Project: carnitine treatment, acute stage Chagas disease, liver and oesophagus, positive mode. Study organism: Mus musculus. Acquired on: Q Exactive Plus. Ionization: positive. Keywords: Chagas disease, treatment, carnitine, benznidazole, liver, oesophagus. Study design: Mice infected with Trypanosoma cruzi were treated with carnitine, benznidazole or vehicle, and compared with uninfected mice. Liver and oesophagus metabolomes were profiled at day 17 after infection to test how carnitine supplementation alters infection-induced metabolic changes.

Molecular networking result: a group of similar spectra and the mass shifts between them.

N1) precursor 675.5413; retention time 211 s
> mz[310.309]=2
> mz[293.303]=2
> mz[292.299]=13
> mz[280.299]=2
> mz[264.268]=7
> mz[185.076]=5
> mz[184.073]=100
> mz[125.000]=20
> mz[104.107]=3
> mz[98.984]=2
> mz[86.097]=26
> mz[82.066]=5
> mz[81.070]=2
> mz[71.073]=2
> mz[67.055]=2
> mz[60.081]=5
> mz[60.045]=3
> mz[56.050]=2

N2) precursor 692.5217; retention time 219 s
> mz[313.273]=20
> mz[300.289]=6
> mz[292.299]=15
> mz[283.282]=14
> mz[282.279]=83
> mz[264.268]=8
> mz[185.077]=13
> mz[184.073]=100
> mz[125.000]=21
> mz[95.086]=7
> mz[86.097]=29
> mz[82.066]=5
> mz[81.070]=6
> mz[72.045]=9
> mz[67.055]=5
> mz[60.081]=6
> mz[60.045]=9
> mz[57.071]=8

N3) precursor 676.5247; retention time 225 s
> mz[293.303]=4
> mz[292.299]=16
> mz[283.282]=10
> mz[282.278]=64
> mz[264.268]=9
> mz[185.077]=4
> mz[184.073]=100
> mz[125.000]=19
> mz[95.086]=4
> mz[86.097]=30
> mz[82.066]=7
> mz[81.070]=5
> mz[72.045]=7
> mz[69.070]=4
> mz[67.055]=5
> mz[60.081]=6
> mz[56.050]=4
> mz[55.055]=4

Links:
N3 vs N1: delta m/z 0.983, +O -HN
N2 vs N3: delta m/z 15.997, +O

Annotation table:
N1: Fragment formulas: 292.299 C20H38N+, 264.268 C18H34N+, 184.073 C5H15NO4P+, 125.000 C2H6O4P+, 86.097 C5H12N+, 60.081 C3H10N+. Level 3: SM 32:1;O2 | C37H75N2O6P | [M+H]+.
N3: Fragments: 292.299 C20H38N+, 282.278 C18H36NO+, 264.268 C18H34N+, 184.073 C5H15NO4P+, 125.000 C2H6O4P+, 86.097 C5H12N+. [M+H]+ of PC O-29:1, C37H74NO7P (rule-based lipid annotation).
N2: Fragments are those of a phosphatidylcholine. Mass fits PC 29:0, C37H74NO8P, as [M+H]+.
